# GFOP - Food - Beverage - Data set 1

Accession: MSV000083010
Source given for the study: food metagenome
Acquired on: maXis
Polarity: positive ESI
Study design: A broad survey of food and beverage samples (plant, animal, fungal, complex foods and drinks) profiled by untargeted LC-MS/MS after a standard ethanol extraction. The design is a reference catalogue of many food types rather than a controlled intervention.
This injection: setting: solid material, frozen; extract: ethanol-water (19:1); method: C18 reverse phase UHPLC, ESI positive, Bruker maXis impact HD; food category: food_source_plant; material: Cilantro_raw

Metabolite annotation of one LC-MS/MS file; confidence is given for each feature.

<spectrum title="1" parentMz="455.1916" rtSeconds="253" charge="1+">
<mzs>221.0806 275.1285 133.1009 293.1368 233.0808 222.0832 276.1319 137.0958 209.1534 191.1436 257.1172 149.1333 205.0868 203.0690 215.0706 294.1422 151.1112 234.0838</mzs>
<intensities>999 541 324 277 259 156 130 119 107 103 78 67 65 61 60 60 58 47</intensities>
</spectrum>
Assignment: Composition C22H31O10+; not identified further.
Fragment ions: 293.1368 C16H21O5+ | 275.1285 C16H19O4+ | 257.1172 C16H17O3+ | 233.0808 C13H13O4+ | 221.0806 C12H13O4+ | 215.0706 C13H11O3+ | 209.1534 C13H21O2+ | 205.0868 C12H13O3+ | 203.0690 C12H11O3+ | 191.1436 C13H19O+ | 151.1112 C10H15O+ | 149.1333 C11H17+ | 137.0958 C9H13O+ | 133.1009 C10H13+

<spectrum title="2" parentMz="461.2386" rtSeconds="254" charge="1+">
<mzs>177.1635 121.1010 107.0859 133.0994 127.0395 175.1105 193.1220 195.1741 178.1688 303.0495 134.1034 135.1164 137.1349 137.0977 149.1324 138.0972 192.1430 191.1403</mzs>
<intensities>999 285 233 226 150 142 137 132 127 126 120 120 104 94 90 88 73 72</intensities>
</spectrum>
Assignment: Composition C22H37O10+; not identified further.
Fragment ions: 195.1741 C13H23O+ | 193.1220 C12H17O2+ | 177.1635 C13H21+ | 175.1105 C12H15O+ | 149.1324 C11H17+ | 135.1164 C10H15+ | 127.0395 C6H7O3+ | 121.1010 C9H13+ | 107.0859 C8H11+

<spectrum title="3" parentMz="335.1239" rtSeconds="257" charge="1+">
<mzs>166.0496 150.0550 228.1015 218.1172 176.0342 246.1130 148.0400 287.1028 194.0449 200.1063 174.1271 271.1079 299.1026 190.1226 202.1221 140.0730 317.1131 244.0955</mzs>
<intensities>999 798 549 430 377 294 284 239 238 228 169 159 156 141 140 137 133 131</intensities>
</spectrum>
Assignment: Composition C16H19N2O6+; not identified further.
Fragment ions: 317.1131 C16H17N2O5+ | 299.1026 C16H15N2O4+ | 287.1028 C15H15N2O4+ | 271.1079 C15H15N2O3+ | 246.1130 C14H16NO3+ | 244.0955 C14H14NO3+ | 228.1015 C14H14NO2+ | 218.1172 C13H16NO2+ | 202.1221 C13H16NO+ | 200.1063 C13H14NO+ | 194.0449 C9H8NO4+ | 190.1226 C12H16NO+ | 176.0342 C9H6NO3+ | 174.1271 C12H16N+ | 166.0496 C8H8NO3+ | 150.0550 C8H8NO2+ | 148.0400 C8H6NO2+

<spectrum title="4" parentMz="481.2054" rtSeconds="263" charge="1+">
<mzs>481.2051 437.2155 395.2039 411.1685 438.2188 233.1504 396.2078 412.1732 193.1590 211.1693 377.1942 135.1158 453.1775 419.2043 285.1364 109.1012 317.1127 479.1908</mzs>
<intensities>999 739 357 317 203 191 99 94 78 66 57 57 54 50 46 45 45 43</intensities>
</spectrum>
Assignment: C22H34NaO10+; most likely C22H34O10 as [M+Na]+. No structure assigned.
Fragment ions: 481.2051 C22H34NaO10+ precursor | 437.2155 C21H34NaO8+ | 419.2043 C21H32NaO7+ | 395.2039 C19H32NaO7+ | 233.1504 C13H22NaO2+ | 211.1693 C13H23O2+ | 193.1590 C13H21O+ | 135.1158 C10H15+ | 109.1012 C8H13+

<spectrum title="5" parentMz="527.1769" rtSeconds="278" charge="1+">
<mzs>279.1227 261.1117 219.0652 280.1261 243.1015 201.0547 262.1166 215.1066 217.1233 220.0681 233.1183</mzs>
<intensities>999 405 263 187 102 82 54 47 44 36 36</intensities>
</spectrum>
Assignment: Composition C24H31O13+; not identified further.
Fragment ions: 279.1227 C15H19O5+ | 261.1117 C15H17O4+ | 243.1015 C15H15O3+ | 219.0652 C12H11O4+ | 217.1233 C14H17O2+ | 215.1066 C14H15O2+ | 201.0547 C12H9O3+

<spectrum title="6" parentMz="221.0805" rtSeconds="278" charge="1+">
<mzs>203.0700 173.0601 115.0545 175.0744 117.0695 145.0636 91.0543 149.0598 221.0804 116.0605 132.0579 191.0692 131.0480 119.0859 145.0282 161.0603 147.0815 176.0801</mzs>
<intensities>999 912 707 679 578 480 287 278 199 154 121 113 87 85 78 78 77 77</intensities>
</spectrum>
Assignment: Composition C12H13O4+; not identified further.
Fragment ions: 221.0804 C12H13O4+ precursor | 203.0700 C12H11O3+ | 191.0692 C11H11O3+ | 175.0744 C11H11O2+ | 173.0601 C11H9O2+ | 161.0603 C10H9O2+ | 149.0598 C9H9O2+ | 147.0815 C10H11O+ | 145.0636 C10H9O+ | 145.0282 C9H5O2+ | 131.0480 C9H7O+ | 119.0859 C9H11+ | 117.0695 C9H9+ | 115.0545 C9H7+ | 91.0543 C7H7+

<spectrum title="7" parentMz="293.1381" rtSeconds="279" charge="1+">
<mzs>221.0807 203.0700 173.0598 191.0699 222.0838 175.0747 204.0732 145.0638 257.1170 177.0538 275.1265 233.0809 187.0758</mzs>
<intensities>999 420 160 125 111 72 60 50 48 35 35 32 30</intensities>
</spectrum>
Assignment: Composition C16H21O5+; not identified further.
Fragment ions: 257.1170 C16H17O3+ | 221.0807 C12H13O4+ | 203.0700 C12H11O3+ | 191.0699 C11H11O3+ | 175.0747 C11H11O2+ | 173.0598 C11H9O2+ | 145.0638 C10H9O+
Ranked candidates for C16H20O5 [M+H]+: Coriandrone B, COc1cc2c(c3c1CC(O)C(C)(C)O3)C(=O)OC(C)C2, p=0.15 | C=C(C)C(O)Cc1c(OC)cc2c(c1O)C(=O)OC(C)C2, p=0.07 | COc1cc2c(c(O)c1CC1OC1(C)C)C(=O)OC(C)C2 (in silico), p=0.05 | Coriandrone A, COc1cc2c(c3c1CC(C(C)(C)O)O3)C(=O)OC(C)C2, p=0.05 | other, p=0.68

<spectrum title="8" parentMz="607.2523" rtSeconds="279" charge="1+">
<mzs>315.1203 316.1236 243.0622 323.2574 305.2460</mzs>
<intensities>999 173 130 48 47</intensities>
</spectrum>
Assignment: Composition C32H40NaO10+; not identified further. Likely class: Benzopyrans. Another ion of the same compound would help confirm this.
Fragment ions: 243.0622 C12H12NaO4+

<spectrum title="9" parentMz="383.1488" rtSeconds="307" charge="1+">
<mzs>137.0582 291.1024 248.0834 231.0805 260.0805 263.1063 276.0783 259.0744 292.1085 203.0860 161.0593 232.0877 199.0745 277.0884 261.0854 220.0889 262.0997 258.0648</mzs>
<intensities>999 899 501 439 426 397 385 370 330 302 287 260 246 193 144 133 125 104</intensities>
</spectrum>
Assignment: Composition C22H23O6+; not identified further.
Fragment ions: 291.1024 C19H15O3+ | 263.1063 C18H15O2+ | 231.0805 C17H11O+ | 203.0860 C16H11+ | 199.0745 C13H11O2+ | 161.0593 C10H9O2+ | 137.0582 C8H9O2+

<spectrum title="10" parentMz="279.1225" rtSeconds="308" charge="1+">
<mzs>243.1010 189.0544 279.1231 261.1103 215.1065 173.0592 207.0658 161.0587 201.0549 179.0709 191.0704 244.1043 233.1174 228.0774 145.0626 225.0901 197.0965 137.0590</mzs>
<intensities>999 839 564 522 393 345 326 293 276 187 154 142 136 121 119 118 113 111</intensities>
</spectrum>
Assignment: C15H19O5+; most likely C15H18O5 as [M+H]+. No structure assigned.
Fragment ions: 279.1231 C15H19O5+ precursor | 261.1103 C15H17O4+ | 243.1010 C15H15O3+ | 233.1174 C14H17O3+ | 225.0901 C15H13O2+ | 215.1065 C14H15O2+ | 207.0658 C11H11O4+ | 201.0549 C12H9O3+ | 197.0965 C14H13O+ | 191.0704 C11H11O3+ | 189.0544 C11H9O3+ | 179.0709 C10H11O3+ | 173.0592 C11H9O2+ | 161.0587 C10H9O2+ | 137.0590 C8H9O2+

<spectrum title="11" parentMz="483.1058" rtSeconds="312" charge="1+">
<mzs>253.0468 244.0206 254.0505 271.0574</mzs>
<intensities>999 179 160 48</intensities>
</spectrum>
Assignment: Composition C26H20NaO8+; not identified further.
Fragment ions: 253.0468 C13H10NaO4+

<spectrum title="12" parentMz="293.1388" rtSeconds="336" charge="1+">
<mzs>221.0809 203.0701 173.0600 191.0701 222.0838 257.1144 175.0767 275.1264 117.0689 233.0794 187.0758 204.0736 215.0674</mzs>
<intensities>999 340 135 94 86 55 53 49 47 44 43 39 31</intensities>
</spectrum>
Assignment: Composition C16H21O5+; not identified further. Likely class: Benzopyrans.
Fragment ions: 275.1264 C16H19O4+ | 233.0794 C13H13O4+ | 221.0809 C12H13O4+ | 203.0701 C12H11O3+ | 191.0701 C11H11O3+ | 187.0758 C12H11O2+ | 173.0600 C11H9O2+ | 117.0689 C9H9+
Ranked candidates for C16H20O5 [M+H]+: Coriandrone B, COc1cc2c(c3c1CC(O)C(C)(C)O3)C(=O)OC(C)C2, p=0.11 | C=C(C)C(O)Cc1c(OC)cc2c(c1O)C(=O)OC(C)C2, p=0.07 | COc1cc2c(c(O)c1CC1OC1(C)C)C(=O)OC(C)C2 (in silico), p=0.05 | Coriandrone A, COc1cc2c(c3c1CC(C(C)(C)O)O3)C(=O)OC(C)C2, p=0.05 | other, p=0.72

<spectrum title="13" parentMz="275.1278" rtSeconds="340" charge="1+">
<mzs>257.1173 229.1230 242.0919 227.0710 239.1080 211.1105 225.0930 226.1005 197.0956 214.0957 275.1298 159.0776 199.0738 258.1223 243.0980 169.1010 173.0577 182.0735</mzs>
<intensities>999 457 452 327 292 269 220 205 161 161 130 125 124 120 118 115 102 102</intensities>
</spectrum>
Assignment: Composition C16H19O4+; not identified further.
Fragment ions: 275.1298 C16H19O4+ precursor | 257.1173 C16H17O3+ | 239.1080 C16H15O2+ | 229.1230 C15H17O2+ | 227.0710 C14H11O3+ | 211.1105 C15H15O+ | 199.0738 C13H11O2+ | 197.0956 C14H13O+ | 169.1010 C13H13+

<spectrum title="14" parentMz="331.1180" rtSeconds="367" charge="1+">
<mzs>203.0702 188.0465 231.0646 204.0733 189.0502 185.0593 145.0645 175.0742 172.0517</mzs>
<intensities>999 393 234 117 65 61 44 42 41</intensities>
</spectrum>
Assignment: C18H19O6+; most likely C18H18O6 as [M+H]+. No structure assigned.
Fragment ions: 231.0646 C13H11O4+ | 203.0702 C12H11O3+ | 185.0593 C12H9O2+ | 175.0742 C11H11O2+ | 145.0645 C10H9O+

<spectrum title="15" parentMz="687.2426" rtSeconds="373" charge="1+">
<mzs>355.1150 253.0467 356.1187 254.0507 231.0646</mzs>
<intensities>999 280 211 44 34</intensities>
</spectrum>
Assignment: Composition C36H40NaO12+; not identified further.
Fragment ions: 253.0467 C13H10NaO4+

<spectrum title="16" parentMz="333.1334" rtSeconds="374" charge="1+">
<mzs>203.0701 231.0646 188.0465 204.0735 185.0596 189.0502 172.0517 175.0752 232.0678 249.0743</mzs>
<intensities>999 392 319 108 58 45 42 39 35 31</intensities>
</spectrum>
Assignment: C18H21O6+; most likely C18H20O6 as [M+H]+. No structure assigned.
Fragment ions: 231.0646 C13H11O4+ | 203.0701 C12H11O3+ | 185.0596 C12H9O2+

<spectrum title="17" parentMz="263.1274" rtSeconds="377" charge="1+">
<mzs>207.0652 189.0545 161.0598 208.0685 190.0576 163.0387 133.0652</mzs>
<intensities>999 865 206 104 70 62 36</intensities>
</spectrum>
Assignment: C15H19O4+; most likely C15H18O4 as [M+H]+. No structure assigned.
Fragment ions: 207.0652 C11H11O4+ | 189.0545 C11H9O3+ | 163.0387 C9H7O3+ | 161.0598 C10H9O2+

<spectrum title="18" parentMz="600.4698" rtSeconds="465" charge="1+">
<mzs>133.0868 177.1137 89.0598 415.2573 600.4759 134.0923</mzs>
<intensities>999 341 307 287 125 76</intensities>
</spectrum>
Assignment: Composition C30H66NO10+; not identified further.
Fragment ions: 133.0868 C6H13O3+ | 89.0598 C4H9O2+

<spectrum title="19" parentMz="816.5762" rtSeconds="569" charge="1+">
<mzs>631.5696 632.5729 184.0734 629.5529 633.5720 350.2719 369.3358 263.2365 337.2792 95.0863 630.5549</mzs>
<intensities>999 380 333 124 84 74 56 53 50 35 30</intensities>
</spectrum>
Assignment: Level 3: PS 38:2 | C44H82NO10P | [M+H]+.
Fragment ions: 631.5696 C41H75O4+ | 629.5529 C41H73O4+ | 369.3358 C23H45O3+ | 263.2365 C18H31O+

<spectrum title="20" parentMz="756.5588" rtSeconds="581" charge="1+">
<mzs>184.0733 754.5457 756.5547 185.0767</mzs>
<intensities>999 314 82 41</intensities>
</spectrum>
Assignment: C42H79NO8P+; most likely C42H78NO8P as [M+H]+. No structure assigned. Likely class: Glycerophospholipids.
Fragment ions: 756.5547 C42H79NO8P+ precursor | 184.0733 C5H15NO4P+
